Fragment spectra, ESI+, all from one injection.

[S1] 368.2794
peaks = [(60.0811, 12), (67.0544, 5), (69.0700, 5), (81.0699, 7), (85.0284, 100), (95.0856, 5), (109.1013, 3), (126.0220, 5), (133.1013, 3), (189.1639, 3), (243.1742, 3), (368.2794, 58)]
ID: acylcarnitine; CAR 14:2; C21H37NO4; [M+H]+. RT 164 s.
Peak formulas, by exact mass: 368.2794 C21H38NO4+ (precursor) | 95.0856 C7H11+ | 85.0284 C4H5O2+ | 81.0699 C6H9+ | 69.0700 C5H9+ | 67.0544 C5H7+ | 60.0811 C3H10N+

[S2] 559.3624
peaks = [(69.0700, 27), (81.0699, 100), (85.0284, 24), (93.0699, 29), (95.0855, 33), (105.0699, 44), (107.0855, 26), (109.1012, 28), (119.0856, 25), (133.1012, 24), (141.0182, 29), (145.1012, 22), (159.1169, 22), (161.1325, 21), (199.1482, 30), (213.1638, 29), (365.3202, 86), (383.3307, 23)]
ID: Ion formula C33H51O7+; adduct and structure open. Likely class: Steroids and steroid derivatives. Confidence 0.98. RT 163 s.
Peak formulas, by exact mass: 383.3307 C27H43O+ | 365.3202 C27H41+ | 213.1638 C16H21+ | 199.1482 C15H19+ | 161.1325 C12H17+ | 159.1169 C12H15+ | 145.1012 C11H13+ | 141.0182 C6H5O4+ | 133.1012 C10H13+ | 119.0856 C9H11+ | 109.1012 C8H13+ | 107.0855 C8H11+ | 105.0699 C8H9+ | 95.0855 C7H11+ | 93.0699 C7H9+ | 85.0284 C4H5O2+ | 81.0699 C6H9+ | 69.0700 C5H9+

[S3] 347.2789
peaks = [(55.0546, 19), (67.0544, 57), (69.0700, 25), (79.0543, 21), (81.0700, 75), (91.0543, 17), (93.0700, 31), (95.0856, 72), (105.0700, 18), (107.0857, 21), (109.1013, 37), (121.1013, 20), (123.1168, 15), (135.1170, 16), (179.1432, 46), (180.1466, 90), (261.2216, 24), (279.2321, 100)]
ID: Ion C19H39O5+, likely [M+H]+ of C19H38O5; structure open. Likely class: Fatty Acyls. Confidence 0.99. RT 164 s.
Peak formulas, by exact mass: 279.2321 C18H31O2+ (loss of CH8O3) | 261.2216 C18H29O+ (loss of CH10O4) | 179.1432 C12H19O+ | 135.1170 C10H15+ | 123.1168 C9H15+ | 121.1013 C9H13+ | 109.1013 C8H13+ | 107.0857 C8H11+ | 105.0700 C8H9+ | 95.0856 C7H11+ | 93.0700 C7H9+ | 91.0543 C7H7+ | 81.0700 C6H9+ | 79.0543 C6H7+ | 69.0700 C5H9+ | 67.0544 C5H7+ | 55.0546 C4H7+

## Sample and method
Source: Mus musculus
Instrument: Q Exactive
Study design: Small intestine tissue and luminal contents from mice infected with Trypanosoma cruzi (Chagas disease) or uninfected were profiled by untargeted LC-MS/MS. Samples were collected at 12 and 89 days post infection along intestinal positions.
Time: 89 days post infection
Material: small intestine contents
Treatment: Trypanosoma cruzi infection
Method: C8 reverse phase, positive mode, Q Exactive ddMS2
Study: Mice GIMap Small-Intestine Positive
MassIVE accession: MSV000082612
